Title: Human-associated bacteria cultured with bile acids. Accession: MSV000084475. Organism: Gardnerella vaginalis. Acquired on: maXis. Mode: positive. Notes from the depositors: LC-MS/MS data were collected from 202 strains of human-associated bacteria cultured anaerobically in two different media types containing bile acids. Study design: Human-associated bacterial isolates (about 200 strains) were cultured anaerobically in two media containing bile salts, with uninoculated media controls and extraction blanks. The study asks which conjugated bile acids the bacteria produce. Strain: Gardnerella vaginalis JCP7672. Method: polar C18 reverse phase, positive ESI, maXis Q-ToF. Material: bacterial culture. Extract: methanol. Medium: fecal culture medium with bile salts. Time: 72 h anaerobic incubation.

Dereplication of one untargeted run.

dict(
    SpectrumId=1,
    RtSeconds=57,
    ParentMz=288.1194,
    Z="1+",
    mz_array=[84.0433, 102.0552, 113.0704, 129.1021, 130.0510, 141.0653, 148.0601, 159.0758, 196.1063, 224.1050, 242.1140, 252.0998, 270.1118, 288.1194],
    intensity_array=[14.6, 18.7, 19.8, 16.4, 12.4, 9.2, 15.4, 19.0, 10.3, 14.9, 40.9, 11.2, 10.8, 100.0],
    ion=["", "C4H8NO2+ (C7H10N2O4 lost)", "C5H9N2O+ (C6H9NO5 lost)", "C6H13N2O+ (C5H5NO5 lost)", "", "C6H9N2O2+ (C5H9NO4 lost)", "C5H10NO4+ (C6H8N2O2 lost)", "C6H11N2O3+ (C5H7NO3 lost)", "", "", "C10H16N3O4+ (CH2O2 lost)", "", "", "C11H18N3O6+ precursor"]
)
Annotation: Likely formula C11H17N3O6 ([M+H]+, ion C11H18N3O6+). Estimated probability 0.77.
Possible structures for C11H17N3O6 [M+H]+ (probability): CN1CCN(C(=O)NC(CCC(=O)O)C(=O)O)CC1=O (0.09) | O=NN1CCC(C(=O)NC(CCC(=O)O)C(=O)O)CC1 (in silico) (0.04) | not listed (0.87)

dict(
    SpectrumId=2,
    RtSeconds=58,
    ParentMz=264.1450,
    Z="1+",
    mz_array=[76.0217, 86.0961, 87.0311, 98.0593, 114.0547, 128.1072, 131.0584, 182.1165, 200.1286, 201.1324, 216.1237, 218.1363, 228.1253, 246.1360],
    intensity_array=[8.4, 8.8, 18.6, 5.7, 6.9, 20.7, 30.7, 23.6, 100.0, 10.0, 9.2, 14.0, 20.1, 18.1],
    ion=["", "C5H12N+ (C6H10O6 lost)", "", "C5H8NO+ (C6H14O5 lost)", "C5H8NO2+ (C6H14O4 lost)", "C7H14NO+ (C4H8O5 lost)", "", "C10H16NO2+ (CH6O4 lost)", "C10H18NO3+ (CH2O2 + H2O lost)", "", "C10H18NO4+ (CH4O2 lost)", "", "", ""]
)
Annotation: The ion is C11H22NO6+. Estimated probability 1.00.

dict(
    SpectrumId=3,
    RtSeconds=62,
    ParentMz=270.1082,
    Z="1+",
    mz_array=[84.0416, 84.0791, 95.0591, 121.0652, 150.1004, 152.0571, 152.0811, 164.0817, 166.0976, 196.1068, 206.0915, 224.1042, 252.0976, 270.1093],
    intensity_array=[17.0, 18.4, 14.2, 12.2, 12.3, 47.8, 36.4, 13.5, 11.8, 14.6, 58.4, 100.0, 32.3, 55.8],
    ion=["", "", "", "C8H9O+ (C3H7N3O4 lost)", "", "C7H8N2O2+•", "C7H10N3O+ (C4H6O4 lost)", "C8H10N3O+ (C3H6O4 lost)", "C8H12N3O+ (C3H4O4 lost)", "", "C10H12N3O2+ (CH2O2 + H2O lost)", "C10H14N3O3+ (CH2O2 lost)", "C11H14N3O4+ (H2O lost)", "C11H16N3O5+ precursor"]
)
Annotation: The ion is C11H16N3O5+. Class: Carboxylic acids and derivatives. Estimated probability 0.99.

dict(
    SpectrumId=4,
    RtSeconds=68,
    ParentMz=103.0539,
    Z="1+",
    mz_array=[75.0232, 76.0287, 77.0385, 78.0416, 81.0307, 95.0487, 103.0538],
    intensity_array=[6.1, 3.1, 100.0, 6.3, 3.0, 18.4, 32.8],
    ion=["", "", "C6H5+ (C2H2 lost)", "", "", "", "C8H7+ precursor"]
)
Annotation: The ion is C8H7+. Estimated probability 0.99.

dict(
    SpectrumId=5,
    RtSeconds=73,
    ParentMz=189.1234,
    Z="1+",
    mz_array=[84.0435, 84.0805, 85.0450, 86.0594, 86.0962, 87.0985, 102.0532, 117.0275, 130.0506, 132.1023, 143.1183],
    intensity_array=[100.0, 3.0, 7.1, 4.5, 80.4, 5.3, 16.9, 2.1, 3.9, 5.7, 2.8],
    ion=["C4H6NO+ (C4H11NO2 lost)", "", "", "C4H8NO+ (C4H9NO2 lost)", "C5H12N+ (C3H5NO3 lost)", "", "", "", "", "C6H14NO2+ (C2H3NO lost)", ""]
)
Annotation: Likely formula C8H16N2O3 ([M+H]+, ion C8H17N2O3+). Class: Carboxylic acids and derivatives. Estimated probability 0.97.
Possible structures for C8H16N2O3 [M+H]+ (probability): Gly-Leu, CC(C)CC(NC(=O)CN)C(=O)O (0.33) | Gly-Ile, CCC(C)C(NC(=O)CN)C(=O)O (0.10) | not listed (0.57)

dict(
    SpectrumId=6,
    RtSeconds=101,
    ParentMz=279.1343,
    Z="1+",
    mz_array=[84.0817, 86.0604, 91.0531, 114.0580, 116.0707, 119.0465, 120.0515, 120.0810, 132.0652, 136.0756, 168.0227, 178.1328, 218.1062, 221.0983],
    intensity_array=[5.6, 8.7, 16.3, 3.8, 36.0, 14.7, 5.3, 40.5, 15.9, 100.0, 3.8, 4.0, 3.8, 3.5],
    ion=["C5H10N+ (C9H9NO4 lost)", "C4H8NO+ (C10H11NO3 lost)", "", "", "C5H10NO2+ (C9H9NO2 lost)", "", "", "C8H10N+ (C6H9NO4 lost)", "C5H10NO3+ (C9H9NO lost)", "C8H10NO+ (C6H9NO3 lost)", "", "", "", ""]
)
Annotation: Likely formula C14H18N2O4 ([M+H]+, ion C14H19N2O4+). Estimated probability 0.94.
Possible structures for C14H18N2O4 [M+H]+ (probability): tyrosyl-proline, NC(Cc1ccc(O)cc1)C(=O)N1CCCC1C(=O)O (0.35) | not listed (0.65)

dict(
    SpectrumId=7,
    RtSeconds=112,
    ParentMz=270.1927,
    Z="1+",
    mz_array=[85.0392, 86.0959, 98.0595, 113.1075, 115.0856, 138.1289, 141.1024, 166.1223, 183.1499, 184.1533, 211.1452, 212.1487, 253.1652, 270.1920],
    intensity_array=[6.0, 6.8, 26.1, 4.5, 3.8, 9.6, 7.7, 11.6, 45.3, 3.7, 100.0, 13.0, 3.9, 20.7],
    ion=["C3H5N2O+ (C9H19N3O lost)", "C5H12N+ (C7H12N4O2 lost)", "C5H8NO+ (C7H16N4O lost)", "C6H13N2+ (C6H11N3O2 lost)", "", "", "C7H13N2O+ (C5H11N3O lost)", "C10H16NO+ (C2H8N4O lost)", "C10H19N2O+ (C2H5N3O lost)", "", "C11H19N2O2+ (CH5N3 lost)", "", "", "C12H24N5O2+ precursor"]
)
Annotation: Likely formula C12H23N5O2 ([M+H]+, ion C12H24N5O2+). Estimated probability 0.97.
Possible structures for C12H23N5O2 [M+H]+ (probability): cyclo(L-Leu-Arg), CC(C)CC1NC(=O)C(CCCNC(=N)N)NC1=O (0.44) | CCC(C)C1NC(=O)C(CCCNC(=N)N)NC1=O (in silico) (0.07) | not listed (0.49)

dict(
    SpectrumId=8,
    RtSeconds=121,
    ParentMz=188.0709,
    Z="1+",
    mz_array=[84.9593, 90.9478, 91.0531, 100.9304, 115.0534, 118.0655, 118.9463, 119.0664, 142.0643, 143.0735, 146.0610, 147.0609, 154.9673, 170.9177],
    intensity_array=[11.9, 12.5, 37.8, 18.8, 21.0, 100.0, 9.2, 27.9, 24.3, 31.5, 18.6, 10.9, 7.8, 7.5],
    ion=["", "", "", "", "C9H7+ (C2H3NO2 lost)", "C8H8N+ (C3H2O2 lost)", "", "", "C10H8N+ (CH2O2 lost)", "C10H9N+•", "C9H8NO+ (C2H2O lost)", "", "", ""]
)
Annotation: The ion is C11H10NO2+. Estimated probability 1.00.

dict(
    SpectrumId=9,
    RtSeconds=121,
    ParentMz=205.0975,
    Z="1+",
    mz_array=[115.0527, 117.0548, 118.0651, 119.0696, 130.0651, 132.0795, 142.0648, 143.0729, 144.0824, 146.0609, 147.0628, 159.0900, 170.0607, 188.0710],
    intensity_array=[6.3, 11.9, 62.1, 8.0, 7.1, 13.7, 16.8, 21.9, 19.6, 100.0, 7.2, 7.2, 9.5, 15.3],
    ion=["", "", "C8H8N+ from *c1c[nH]c2ccccc12", "", "C9H8N+ indolylmethyl (quinolinium)", "", "C10H8N+ (CH5NO2 lost)", "C10H9N+•", "", "C9H8NO+ (C2H5NO lost)", "", "", "C11H8NO+ (H2O + NH3 lost)", "C11H10NO2+ (NH3 lost)"]
)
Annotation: [M+H]+ of Tryptophan (C11H12N2O2); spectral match. NC(Cc1c[nH]c2ccccc12)C(=O)O

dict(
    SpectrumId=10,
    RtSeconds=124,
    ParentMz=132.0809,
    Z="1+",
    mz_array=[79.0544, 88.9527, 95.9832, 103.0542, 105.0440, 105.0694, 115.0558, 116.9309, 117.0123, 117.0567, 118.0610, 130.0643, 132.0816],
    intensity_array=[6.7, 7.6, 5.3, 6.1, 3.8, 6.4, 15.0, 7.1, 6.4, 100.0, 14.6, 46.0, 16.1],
    ion=["C6H7+ (C3H3N lost)", "", "", "C8H7+ (CH3N lost)", "", "C8H9+ (HCN lost)", "", "", "", "C8H7N+•", "", "", "C9H10N+ precursor"]
)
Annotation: The ion is C9H10N+. Possibly formed in the source. Estimated probability 1.00.

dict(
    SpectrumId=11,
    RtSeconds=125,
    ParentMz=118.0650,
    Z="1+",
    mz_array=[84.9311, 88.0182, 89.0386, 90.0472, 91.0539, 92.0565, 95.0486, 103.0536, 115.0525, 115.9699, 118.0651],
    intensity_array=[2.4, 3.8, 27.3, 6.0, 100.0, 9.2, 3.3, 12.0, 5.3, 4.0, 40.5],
    ion=["", "", "C7H5+ (CH3N lost)", "", "C7H7+ (HCN lost)", "", "", "", "", "", "C8H8N+ precursor"]
)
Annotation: The ion is C8H8N+. Estimated probability 1.00.

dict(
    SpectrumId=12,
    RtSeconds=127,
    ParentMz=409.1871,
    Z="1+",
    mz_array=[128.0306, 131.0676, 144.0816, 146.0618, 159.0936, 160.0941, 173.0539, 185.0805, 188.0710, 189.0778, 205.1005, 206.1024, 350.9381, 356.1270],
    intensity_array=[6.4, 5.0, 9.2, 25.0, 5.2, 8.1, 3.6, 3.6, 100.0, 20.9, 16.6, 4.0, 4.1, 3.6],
    ion=["", "", "C10H10N+", "", "", "", "", "", "C11H10NO2+", "C9H9N4O+", "C16H13+", "", "", ""]
)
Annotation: The ion is C22H25N4O4+. Estimated probability 0.99.
Possible structures for C11H12N2O2 [2M+H]+ (probability): Tryptophan, NC(Cc1c[nH]c2ccccc12)C(=O)O (0.30) | not listed (0.70)

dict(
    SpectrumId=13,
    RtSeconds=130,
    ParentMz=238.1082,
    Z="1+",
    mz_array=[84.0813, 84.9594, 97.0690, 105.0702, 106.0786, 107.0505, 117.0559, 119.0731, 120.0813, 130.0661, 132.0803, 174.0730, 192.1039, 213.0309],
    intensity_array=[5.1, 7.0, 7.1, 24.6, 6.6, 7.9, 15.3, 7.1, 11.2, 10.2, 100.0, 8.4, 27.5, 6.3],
    ion=["C5H10N+ (C7H6O4 lost)", "", "", "C8H9+ (C4H7NO4 lost)", "", "", "", "", "C8H10N+ (C4H6O4 lost)", "", "C9H10N+ (C3H6O4 lost)", "", "", ""]
)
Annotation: Likely formula C12H15NO4 ([M+H]+, ion C12H16NO4+). Estimated probability 0.93.

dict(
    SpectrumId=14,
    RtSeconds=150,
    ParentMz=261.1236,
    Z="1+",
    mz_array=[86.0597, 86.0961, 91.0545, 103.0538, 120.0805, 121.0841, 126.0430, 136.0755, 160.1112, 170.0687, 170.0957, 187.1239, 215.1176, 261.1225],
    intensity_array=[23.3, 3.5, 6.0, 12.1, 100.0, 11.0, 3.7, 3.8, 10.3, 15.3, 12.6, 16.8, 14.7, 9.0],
    ion=["C4H8NO+ (C10H9NO2 lost)", "", "C7H7+ (C7H10N2O3 lost)", "C8H7+ (C6H10N2O3 lost)", "C8H10N+ (C6H7NO3 lost)", "", "", "", "C11H14N+ (C3H3NO3 lost)", "", "C12H12N+ (C2H5NO3 lost)", "C12H15N2+ (C2H2O3 lost)", "C13H15N2O+ (CH2O2 lost)", "C14H17N2O3+ precursor"]
)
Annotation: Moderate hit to cyclo(-L-Phe-D-6-Hyp), O=C1C(Cc2ccccc2)NC(=O)C2(O)CCCN12; C14H16N2O3 as [M+H]+. The formula is firmer than the structure. Could also be cyclo(Phe-4-Hyp) (O=C1NC(Cc2ccccc2)C(=O)N2CC(O)CC12).

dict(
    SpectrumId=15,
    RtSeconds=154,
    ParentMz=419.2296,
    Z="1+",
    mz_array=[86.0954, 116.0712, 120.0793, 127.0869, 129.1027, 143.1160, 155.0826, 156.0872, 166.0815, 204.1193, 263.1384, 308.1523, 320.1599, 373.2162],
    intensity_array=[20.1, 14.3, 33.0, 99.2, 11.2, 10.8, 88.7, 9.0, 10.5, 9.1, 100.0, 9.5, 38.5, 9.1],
    ion=["", "C5H10NO2+", "", "C6H11N2O+", "C6H13N2O+", "", "", "", "C4H12N3O4+", "", "C14H19N2O3+ (C7H12N2O2 lost)", "", "C16H22N3O4+ (C5H9NO lost)", ""]
)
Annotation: Likely formula C21H30N4O5 ([M+H]+, ion C21H31N4O5+). Estimated probability 0.95.
Possible structures for C21H30N4O5 [M+H]+ (probability): CC(C)C(N)C(=O)NCC(=O)N1CCCC1C(=O)NC(Cc1ccccc1)C(=O)O (in silico) (0.22) | not listed (0.78)

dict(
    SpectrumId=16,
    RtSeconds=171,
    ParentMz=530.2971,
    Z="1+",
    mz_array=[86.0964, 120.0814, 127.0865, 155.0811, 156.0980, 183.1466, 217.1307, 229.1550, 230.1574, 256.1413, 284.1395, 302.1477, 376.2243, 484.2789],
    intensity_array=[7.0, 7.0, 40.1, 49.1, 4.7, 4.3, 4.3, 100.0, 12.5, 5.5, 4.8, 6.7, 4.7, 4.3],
    ion=["C5H12N+", "C8H10N+", "C6H11N2O+", "C7H11N2O2+", "", "", "", "C11H21N2O3+", "", "C10H18N5O3+", "C16H18N3O2+", "", "", ""]
)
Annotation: Likely formula C27H39N5O6 ([M+H]+, ion C27H40N5O6+). Estimated probability 0.93.
Possible structures for C27H39N5O6 [M+H]+ (probability): CCC(C)C(NC(=O)C1CCCN1C(=O)C(Cc1ccccc1)NC(=O)C1CCCN1C(=O)CN)C(=O)O (0.49) | CC(C)CC(NC(=O)C1CCCN1C(=O)C(Cc1ccccc1)NC(=O)C1CCCN1C(=O)CN)C(=O)O (0.21) | not listed (0.30)

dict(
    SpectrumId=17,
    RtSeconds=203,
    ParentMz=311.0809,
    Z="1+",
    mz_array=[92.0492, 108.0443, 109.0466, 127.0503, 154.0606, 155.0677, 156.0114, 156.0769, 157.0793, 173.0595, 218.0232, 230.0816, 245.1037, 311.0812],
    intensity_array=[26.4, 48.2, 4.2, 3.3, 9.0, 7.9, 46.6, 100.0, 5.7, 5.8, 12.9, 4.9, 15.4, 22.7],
    ion=["C6H6N+", "C6H6NO+", "", "C5H7N2O2+ (C7H8N2O2S lost)", "C6H8N3O2+ (C6H7NO2S lost)", "", "C6H6NO2S+ (C6H9N3O2 lost)", "C6H10N3O2+ (C6H5NO2S lost)", "", "", "C6H8N3O4S+ (C6H7N lost)", "", "C12H13N4O2+ (H2O2S lost)", "C12H15N4O4S+ precursor"]
)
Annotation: [M+H]+, C12H14N4O4S, COc1cc(NS(=O)(=O)c2ccc(N)cc2)nc(OC)n1, Sulfadimethoxine [level 2] The isomer Sulfadoxine (COc1ncnc(NS(=O)(=O)c2ccc(N)cc2)c1OC) fits about as well.

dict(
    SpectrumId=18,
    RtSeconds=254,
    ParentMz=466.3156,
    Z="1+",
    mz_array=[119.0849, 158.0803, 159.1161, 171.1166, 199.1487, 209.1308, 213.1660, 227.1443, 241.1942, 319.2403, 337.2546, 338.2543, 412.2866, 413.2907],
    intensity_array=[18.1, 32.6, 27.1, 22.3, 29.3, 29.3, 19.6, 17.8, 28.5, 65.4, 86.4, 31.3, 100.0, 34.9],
    ion=["C9H11+", "C7H12NO3+", "C12H15+", "C13H15+", "C15H19+", "", "", "C16H19O+", "C18H25+", "C24H31+ (C2H13NO6 lost)", "", "C16H36NO6+ (C10H8 lost)", "C26H38NO3+ (3 H2O lost)", ""]
)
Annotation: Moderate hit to glycocholic acid, CC(CCC(=O)NCC(=O)O)C1CCC2C3C(O)CC4CC(O)CCC4(C)C3CC(O)C12C; C26H43NO6 as [M+H]+. The formula is firmer than the structure. Could also be glycohyocholic acid (CC(CCC(=O)NCC(=O)O)C1CCC2C3C(O)C(O)C4CC(O)CCC4(C)C3CCC12C).

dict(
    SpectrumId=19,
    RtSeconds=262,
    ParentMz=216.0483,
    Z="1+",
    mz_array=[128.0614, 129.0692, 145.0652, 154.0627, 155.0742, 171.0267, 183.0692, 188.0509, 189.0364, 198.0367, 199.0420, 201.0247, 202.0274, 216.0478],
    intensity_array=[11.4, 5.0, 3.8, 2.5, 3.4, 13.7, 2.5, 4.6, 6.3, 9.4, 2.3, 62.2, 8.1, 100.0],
    ion=["C10H8+•", "C10H9+ (C2HNOS lost)", "C10H9O+ (C2HNS lost)", "", "", "C11H7S+ (CH3NO lost)", "", "", "C11H9OS+ (HCN lost)", "C12H8NS+ (H2O lost)", "", "C11H7NOS+•", "", "C12H10NOS+ precursor"]
)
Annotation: Likely formula C12H9NOS ([M+H]+, ion C12H10NOS+). Estimated probability 0.98.

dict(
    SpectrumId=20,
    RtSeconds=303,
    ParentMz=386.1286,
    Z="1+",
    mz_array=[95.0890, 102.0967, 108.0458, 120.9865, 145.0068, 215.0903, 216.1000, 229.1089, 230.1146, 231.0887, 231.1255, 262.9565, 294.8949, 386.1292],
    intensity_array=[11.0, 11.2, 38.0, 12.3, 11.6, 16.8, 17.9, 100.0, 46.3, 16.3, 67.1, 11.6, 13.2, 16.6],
    ion=["", "", "", "", "C4H5N2O2S+", "", "C11H12N4O+•", "C12H13N4O+ (C6H7NO2S lost)", "", "", "C14H17NO2+•", "", "", "C18H20N5O3S+ precursor"]
)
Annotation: The ion is C18H20N5O3S+. Estimated probability 0.94.

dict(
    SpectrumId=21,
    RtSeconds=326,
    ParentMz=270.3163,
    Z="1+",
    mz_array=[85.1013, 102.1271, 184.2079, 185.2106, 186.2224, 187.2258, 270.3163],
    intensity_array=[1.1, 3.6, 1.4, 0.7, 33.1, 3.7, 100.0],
    ion=["", "C6H16N+ (C12H24 lost)", "", "", "C12H28N+ (C6H12 lost)", "", "C18H40N+ precursor"]
)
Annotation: The ion is C18H40N+. Estimated probability 1.00.

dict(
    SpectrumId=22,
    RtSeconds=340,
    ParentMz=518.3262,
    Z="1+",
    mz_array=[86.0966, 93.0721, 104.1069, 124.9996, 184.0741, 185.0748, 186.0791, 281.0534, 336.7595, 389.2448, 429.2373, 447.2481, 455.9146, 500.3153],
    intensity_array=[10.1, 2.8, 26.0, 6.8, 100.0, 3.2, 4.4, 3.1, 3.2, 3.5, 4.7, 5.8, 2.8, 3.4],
    ion=["C5H12N+", "", "C5H14NO+", "C2H6O4P+", "C5H15NO4P+", "", "", "", "", "", "", "C22H40O7P+ (C4H9N lost)", "", ""]
)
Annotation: lysophosphatidylcholine; LPC 18:3; C26H48NO7P; [M+H]+.

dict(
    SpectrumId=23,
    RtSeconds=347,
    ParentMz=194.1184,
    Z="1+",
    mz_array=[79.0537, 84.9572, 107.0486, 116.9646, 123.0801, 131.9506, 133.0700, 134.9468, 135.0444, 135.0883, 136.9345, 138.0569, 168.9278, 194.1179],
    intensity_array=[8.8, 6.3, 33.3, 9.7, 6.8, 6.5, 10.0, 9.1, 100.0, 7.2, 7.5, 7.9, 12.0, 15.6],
    ion=["C6H7+ (C5H9NO2 lost)", "", "C7H7O+ (C4H9NO lost)", "", "C8H11O+ (C3H5NO lost)", "", "", "", "C8H7O2+ (C3H9N lost)", "", "", "", "", "C11H16NO2+ precursor"]
)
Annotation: The ion is C11H16NO2+. Estimated probability 0.96.

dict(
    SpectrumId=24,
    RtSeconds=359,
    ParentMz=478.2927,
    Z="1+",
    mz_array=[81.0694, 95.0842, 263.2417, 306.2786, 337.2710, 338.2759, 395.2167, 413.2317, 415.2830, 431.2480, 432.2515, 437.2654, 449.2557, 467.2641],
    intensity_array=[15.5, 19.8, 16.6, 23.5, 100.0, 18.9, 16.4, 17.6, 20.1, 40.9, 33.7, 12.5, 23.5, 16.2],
    ion=["C6H9+", "", "", "C20H36NO+ (C3H9O6P lost)", "", "", "", "C21H36NO5P+•", "", "", "C21H39NO6P+ (C2H6O lost)", "C21H42O7P+ (C2H3N lost)", "", ""]
)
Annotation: Level 3: LPE 18:2 | C23H44NO7P | [M+H]+.

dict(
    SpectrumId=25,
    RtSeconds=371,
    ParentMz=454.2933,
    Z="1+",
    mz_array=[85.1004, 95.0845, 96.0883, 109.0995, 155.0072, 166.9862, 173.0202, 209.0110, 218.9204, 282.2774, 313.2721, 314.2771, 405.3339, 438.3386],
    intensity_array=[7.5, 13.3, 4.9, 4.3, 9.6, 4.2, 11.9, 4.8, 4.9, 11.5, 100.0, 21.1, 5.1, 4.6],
    ion=["C6H13+", "C7H11+", "", "", "", "", "C3H10O6P+", "", "", "C18H36NO+ (C3H9O6P lost)", "C19H37O3+ (C2H8NO4P lost)", "", "", ""]
)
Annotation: LPE 16:0, C21H44NO7P, [M+H]+; lysophosphatidylethanolamine by its class-specific fragments. The spectrum gives chain length, not branching or attachment site.

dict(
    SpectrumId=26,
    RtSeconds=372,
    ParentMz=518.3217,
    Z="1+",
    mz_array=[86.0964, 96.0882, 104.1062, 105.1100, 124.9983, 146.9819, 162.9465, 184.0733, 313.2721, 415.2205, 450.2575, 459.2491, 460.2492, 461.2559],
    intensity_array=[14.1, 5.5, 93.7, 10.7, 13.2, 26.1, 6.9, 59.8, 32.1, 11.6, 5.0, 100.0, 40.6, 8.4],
    ion=["C5H12N+", "", "C5H14NO+", "", "", "C2H5NaO4P+", "", "", "C19H37O3+", "C19H37NaO6P+ (C5H13NO lost)", "", "C21H41NaO7P+ (C3H9N lost)", "", ""]
)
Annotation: Level 3: C24H50NO7P | [M+Na]+ | LPC 16:0 or isomer. The spectrum gives chain length, not branching or attachment site.

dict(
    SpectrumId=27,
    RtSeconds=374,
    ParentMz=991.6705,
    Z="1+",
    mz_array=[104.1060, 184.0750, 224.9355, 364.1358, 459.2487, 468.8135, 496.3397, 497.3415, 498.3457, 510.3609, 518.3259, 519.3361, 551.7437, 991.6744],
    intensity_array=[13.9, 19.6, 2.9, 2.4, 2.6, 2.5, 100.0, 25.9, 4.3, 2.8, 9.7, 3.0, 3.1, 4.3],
    ion=["C5H14NO+", "C12H10NO+", "", "", "", "", "", "", "", "", "", "", "", "C48H101N2O14P2+ precursor"]
)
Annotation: The ion is C48H101N2O14P2+. Estimated probability 0.98.

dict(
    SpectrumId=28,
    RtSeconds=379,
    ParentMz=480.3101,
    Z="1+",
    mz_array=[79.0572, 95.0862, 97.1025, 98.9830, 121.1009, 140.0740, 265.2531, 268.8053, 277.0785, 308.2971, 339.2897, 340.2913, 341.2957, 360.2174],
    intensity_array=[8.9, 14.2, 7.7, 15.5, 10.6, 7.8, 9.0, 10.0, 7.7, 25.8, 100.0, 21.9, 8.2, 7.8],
    ion=["", "C7H11+", "", "", "C9H13+", "", "C18H33O+", "", "", "", "C21H39O3+ (C2H8NO4P lost)", "", "", ""]
)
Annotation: Lipid: LPE 18:1 (C23H46NO7P, [M+H]+).

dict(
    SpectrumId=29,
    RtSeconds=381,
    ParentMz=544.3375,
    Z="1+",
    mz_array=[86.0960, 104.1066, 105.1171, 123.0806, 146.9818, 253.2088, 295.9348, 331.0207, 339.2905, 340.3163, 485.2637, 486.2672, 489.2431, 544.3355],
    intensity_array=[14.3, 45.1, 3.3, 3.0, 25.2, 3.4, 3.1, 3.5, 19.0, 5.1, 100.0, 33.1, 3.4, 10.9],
    ion=["C5H12N+", "C5H14NO+", "", "", "C2H5NaO4P+", "", "", "", "C21H39O3+", "", "C23H43NaO7P+ (C3H9N lost)", "", "", "C26H52NNaO7P+ precursor"]
)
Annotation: Likely formula C26H52NO7P ([M+Na]+, ion C26H52NNaO7P+). Estimated probability 0.92.

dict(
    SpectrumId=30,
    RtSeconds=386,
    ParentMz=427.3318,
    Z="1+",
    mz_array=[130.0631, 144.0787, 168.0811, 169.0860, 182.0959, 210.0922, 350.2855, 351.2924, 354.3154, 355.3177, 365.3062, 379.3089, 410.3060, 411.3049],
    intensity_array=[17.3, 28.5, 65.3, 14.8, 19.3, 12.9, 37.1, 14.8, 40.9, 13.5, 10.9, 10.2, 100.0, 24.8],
    ion=["", "", "C12H10N+", "", "C13H12N+", "C14H12NO+", "C25H36N+ (C2H7NO2 lost)", "C25H37N+•", "C25H40N+ (C2H3NO2 lost)", "", "C26H39N+•", "C26H39N2+ (CH4O2 lost)", "C27H40NO2+ (NH3 lost)", ""]
)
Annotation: The ion is C27H43N2O2+. Estimated probability 0.95.

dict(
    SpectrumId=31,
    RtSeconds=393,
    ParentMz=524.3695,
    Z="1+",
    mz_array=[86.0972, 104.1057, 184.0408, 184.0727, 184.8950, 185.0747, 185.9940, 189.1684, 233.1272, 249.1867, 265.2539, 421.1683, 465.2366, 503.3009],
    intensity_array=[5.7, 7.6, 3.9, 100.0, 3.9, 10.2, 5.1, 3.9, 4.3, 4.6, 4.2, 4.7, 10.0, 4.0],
    ion=["C5H12N+", "", "", "C5H15NO4P+", "", "", "", "", "", "", "C18H33O+", "", "", ""]
)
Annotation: Fragments are those of a lysophosphatidylcholine. Mass fits LPC 18:0, C26H54NO7P, as [M+H]+. Branching and the place of the chain on the backbone are not determined.

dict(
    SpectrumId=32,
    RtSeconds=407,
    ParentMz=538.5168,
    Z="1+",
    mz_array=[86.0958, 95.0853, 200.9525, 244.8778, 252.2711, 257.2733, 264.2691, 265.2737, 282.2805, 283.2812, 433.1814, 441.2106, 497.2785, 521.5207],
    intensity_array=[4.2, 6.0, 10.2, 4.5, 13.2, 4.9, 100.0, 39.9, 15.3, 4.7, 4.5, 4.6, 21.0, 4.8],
    ion=["", "C7H11+", "", "", "", "", "C18H34N+", "", "C18H36NO+", "", "", "", "", ""]
)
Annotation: ceramide; Cer 18:1;O2/16:0; C34H67NO3; [M+H]+. Double-bond positions are not determined.

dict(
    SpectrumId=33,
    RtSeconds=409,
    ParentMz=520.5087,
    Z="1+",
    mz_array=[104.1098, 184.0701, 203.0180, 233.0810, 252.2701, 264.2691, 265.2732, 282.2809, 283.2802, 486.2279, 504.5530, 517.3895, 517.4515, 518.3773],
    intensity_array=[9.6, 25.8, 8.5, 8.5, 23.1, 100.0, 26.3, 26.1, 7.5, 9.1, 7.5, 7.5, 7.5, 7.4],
    ion=["", "", "", "", "", "C18H34N+", "", "", "", "", "", "", "", ""]
)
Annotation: ceramide; Cer 18:1;O2/16:0; C34H67NO3; [M+H-H2O]+.

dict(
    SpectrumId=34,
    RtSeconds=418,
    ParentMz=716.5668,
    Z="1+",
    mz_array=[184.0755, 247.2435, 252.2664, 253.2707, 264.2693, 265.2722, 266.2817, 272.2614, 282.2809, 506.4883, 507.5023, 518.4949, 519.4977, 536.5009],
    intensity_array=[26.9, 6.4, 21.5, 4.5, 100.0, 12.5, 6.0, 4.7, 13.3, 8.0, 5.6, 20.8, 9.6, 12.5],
    ion=["C12H10NO+", "C18H31+", "", "", "C18H34N+", "", "", "", "", "", "", "C34H64NO2+ (C6H14O7 lost)", "", "C34H66NO3+ (C6H12O6 lost)"]
)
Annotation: Likely formula C40H77NO9 ([M+H]+, ion C40H78NO9+). Estimated probability 0.96.

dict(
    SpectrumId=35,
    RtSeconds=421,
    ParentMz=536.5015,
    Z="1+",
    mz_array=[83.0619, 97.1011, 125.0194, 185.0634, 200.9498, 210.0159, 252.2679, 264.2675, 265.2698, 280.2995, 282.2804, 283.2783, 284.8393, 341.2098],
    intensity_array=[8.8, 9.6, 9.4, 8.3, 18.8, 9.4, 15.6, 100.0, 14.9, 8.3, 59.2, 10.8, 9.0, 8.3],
    ion=["", "C7H13+", "", "", "", "", "C17H34N+", "C18H34N+", "", "C19H38N+", "C18H36NO+", "", "", ""]
)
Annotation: Fragments are those of a ceramide. Mass fits Cer 18:1;O2/16:1, C34H65NO3, as [M+H]+.
